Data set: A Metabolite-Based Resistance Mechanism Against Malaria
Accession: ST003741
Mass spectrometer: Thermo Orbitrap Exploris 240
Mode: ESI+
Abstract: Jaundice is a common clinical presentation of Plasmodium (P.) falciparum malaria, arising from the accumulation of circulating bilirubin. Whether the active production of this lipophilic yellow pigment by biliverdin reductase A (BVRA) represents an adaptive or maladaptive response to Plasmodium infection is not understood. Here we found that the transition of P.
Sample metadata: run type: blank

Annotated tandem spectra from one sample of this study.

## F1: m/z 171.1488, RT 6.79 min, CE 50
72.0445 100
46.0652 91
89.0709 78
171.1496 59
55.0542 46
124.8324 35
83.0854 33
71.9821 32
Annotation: C9H18N2O, seen as [M+H]+; assigned to 3-Cyclohexyl-1,1-dimethylurea, CN(C)C(=O)NC1CCCCC1. Likely class: Organic carbonic acids and derivatives.
Chance of each structure for C9H18N2O [M+H]+: 3-Cyclohexyl-1,1-dimethylurea, CN(C)C(=O)NC1CCCCC1 (91%); not listed (9%)
Fragment ions: 46.0652 = C2H8N+ (C7H11NO lost); 55.0542 = C4H7+ (C5H12N2O lost); 72.0445 = C3H6NO+ (C6H13N lost); 83.0854 = C6H11+ (*C1CCCCC1); 89.0709 = C3H9N2O+ (C6H10 lost); 171.1496 = C9H19N2O+ (precursor)

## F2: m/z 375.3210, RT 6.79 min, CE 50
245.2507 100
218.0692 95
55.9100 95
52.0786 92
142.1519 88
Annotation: Not annotated.

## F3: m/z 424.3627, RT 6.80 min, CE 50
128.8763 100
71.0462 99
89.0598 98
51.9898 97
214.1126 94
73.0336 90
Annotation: Not annotated.

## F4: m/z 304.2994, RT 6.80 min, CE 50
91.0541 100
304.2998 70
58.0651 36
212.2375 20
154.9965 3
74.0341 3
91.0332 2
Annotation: Composition C21H38N+; not identified further. Likely class: Benzene and substituted derivatives.
Fragment ions: 58.0651 = C3H8N+; 91.0541 = C7H7+; 212.2375 = C14H30N+ (C7H8 lost); 304.2998 = C21H38N+ (precursor)

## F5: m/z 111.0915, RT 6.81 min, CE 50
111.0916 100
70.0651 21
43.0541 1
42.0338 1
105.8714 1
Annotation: Composition C6H11N2+; not identified further.
Fragment ions: 42.0338 = C2H4N+ (C4H7N lost); 43.0541 = C3H7+ (C3H4N2 lost); 70.0651 = C4H8N+ (C2H3N lost); 111.0916 = C6H11N2+ (precursor)

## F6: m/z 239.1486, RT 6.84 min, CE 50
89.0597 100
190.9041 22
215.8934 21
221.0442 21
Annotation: Composition C10H23O6+; not identified further.
Chance of each structure for C10H22O6 [M+H]+: pentaethylene glycol, OCCOCCOCCOCCOCCO (30%); not listed (70%)
Fragment ions: 89.0597 = C4H9O2+ (C6H14O4 lost)

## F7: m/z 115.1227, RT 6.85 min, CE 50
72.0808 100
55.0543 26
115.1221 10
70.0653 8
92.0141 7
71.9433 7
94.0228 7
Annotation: Ion C6H15N2+, likely [M+H]+ of C6H14N2; structure open.
Chance of each structure for C6H14N2 [M+H]+: 2,4,5-trimethylimidazolidine, CC1NC(C)C(C)N1 (5%); 2-methyl-1,3-diazepane, CC1NCCCCN1 (4%); N'-ethenylbutane-1,4-diamine, C=CNCCCCN (4%); 2-(aziridin-1-yl)-2-methylpropan-1-amine, CC(C)(CN)N1CC1 (3%); not listed (84%)
Fragment ions: 55.0543 = C4H7+ (C2H8N2 lost); 70.0653 = C4H8N+ (C2H7N lost); 72.0808 = C4H10N+ (C2H5N lost); 115.1221 = C6H15N2+ (precursor)

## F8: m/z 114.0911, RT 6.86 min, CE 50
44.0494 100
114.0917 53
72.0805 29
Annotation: Composition C6H12NO+; not identified further.
Fragment ions: 44.0494 = C2H6N+ (C4H6O lost); 72.0805 = C4H10N+ (C2H2O lost); 114.0917 = C6H12NO+ (precursor)

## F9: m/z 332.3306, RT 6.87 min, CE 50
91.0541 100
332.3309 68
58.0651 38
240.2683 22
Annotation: Composition C23H42N+; not identified further. Likely class: Benzene and substituted derivatives.
Fragment ions: 58.0651 = C3H8N+; 91.0541 = C7H7+; 240.2683 = C16H34N+ (C7H8 lost); 332.3309 = C23H42N+ (precursor)

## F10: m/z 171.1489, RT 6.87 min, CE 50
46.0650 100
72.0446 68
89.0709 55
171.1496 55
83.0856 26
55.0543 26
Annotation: C9H18N2O, seen as [M+H]+; assigned to 3-Cyclohexyl-1,1-dimethylurea, CN(C)C(=O)NC1CCCCC1. Likely class: Organic carbonic acids and derivatives.
Chance of each structure for C9H18N2O [M+H]+: 3-Cyclohexyl-1,1-dimethylurea, CN(C)C(=O)NC1CCCCC1 (92%); not listed (8%)
Fragment ions: 46.0650 = C2H8N+ (C7H11NO lost); 55.0543 = C4H7+ (C5H12N2O lost); 72.0446 = C3H6NO+ (C6H13N lost); 83.0856 = C6H11+ (*C1CCCCC1); 89.0709 = C3H9N2O+ (C6H10 lost); 171.1496 = C9H19N2O+ (precursor)

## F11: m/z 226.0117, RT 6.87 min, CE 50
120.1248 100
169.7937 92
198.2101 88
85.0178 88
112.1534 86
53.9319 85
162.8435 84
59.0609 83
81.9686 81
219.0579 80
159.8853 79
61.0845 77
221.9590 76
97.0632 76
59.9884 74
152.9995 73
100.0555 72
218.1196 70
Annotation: No confident match or formula.

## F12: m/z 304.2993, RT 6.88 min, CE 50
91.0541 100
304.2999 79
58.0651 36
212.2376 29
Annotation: [M]+ of C21H38N: Benzododecinium, CCCCCCCCCCCC[N+](C)(C)Cc1ccccc1, or an isomer much like it. Likely class: Benzene and substituted derivatives.
Chance of each structure for C21H38N [M]+: Benzododecinium, CCCCCCCCCCCC[N+](C)(C)Cc1ccccc1 (97%); not listed (3%)
Fragment ions: 58.0651 = C3H8N+; 91.0541 = C7H7+; 212.2376 = C14H30N+ (C7H8 lost); 304.2999 = C21H38N+ (precursor)

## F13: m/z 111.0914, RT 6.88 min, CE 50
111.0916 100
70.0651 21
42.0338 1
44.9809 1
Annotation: Composition C6H11N2+; not identified further.
Fragment ions: 42.0338 = C2H4N+ (C4H7N lost); 70.0651 = C4H8N+ (C2H3N lost); 111.0916 = C6H11N2+ (precursor)

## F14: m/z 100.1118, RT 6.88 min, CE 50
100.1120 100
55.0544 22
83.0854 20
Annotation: Composition C6H14N+; not identified further.
Fragment ions: 55.0544 = C4H7+ (C2H7N lost); 83.0854 = C6H11+ (NH3 lost); 100.1120 = C6H14N+ (precursor)

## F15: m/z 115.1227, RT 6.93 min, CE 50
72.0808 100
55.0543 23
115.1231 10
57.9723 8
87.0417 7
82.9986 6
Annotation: Composition C6H15N2+; not identified further.
Fragment ions: 55.0543 = C4H7+ (C2H8N2 lost); 72.0808 = C4H10N+ (C2H5N lost); 115.1231 = C6H15N2+ (precursor)

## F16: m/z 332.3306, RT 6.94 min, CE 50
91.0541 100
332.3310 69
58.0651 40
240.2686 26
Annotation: [M]+ of C23H42N: Benzyl-dimethyl-tetradecylammonium, CCCCCCCCCCCCCC[N+](C)(C)Cc1ccccc1, or an isomer much like it. Likely class: Benzene and substituted derivatives.
Chance of each structure for C23H42N [M]+: Benzyl-dimethyl-tetradecylammonium, CCCCCCCCCCCCCC[N+](C)(C)Cc1ccccc1 (97%); not listed (3%)
Fragment ions: 58.0651 = C3H8N+; 91.0541 = C7H7+; 240.2686 = C16H34N+ (C7H8 lost); 332.3310 = C23H42N+ (precursor)

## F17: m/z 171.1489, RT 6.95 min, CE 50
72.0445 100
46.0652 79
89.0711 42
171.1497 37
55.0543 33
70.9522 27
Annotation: Ion C9H19N2O+, likely [M+H]+ of C9H18N2O; structure open. Likely class: Organic carbonic acids and derivatives.
Chance of each structure for C9H18N2O [M+H]+: 3-Cyclohexyl-1,1-dimethylurea, CN(C)C(=O)NC1CCCCC1 (31%); not listed (69%)
Fragment ions: 46.0652 = C2H8N+ (C7H11NO lost); 55.0543 = C4H7+ (C5H12N2O lost); 72.0445 = C3H6NO+ (C6H13N lost); 89.0711 = C3H9N2O+ (C6H10 lost); 171.1497 = C9H19N2O+ (precursor)

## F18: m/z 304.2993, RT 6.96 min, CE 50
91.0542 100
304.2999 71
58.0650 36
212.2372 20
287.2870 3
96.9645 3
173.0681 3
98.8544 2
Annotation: Composition C21H38N+; not identified further. Likely class: Benzene and substituted derivatives.
Fragment ions: 58.0650 = C3H8N+; 91.0542 = C7H7+; 212.2372 = C14H30N+ (C7H8 lost); 304.2999 = C21H38N+ (precursor)

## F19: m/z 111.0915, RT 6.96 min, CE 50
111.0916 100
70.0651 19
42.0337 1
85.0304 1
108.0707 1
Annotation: Composition C6H11N2+; not identified further.
Fragment ions: 42.0337 = C2H4N+ (C4H7N lost); 70.0651 = C4H8N+ (C2H3N lost); 111.0916 = C6H11N2+ (precursor)

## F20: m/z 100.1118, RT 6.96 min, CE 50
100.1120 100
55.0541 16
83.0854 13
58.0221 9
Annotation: Composition C6H14N+; not identified further.
Fragment ions: 55.0541 = C4H7+ (C2H7N lost); 83.0854 = C6H11+ (NH3 lost); 100.1120 = C6H14N+ (precursor)
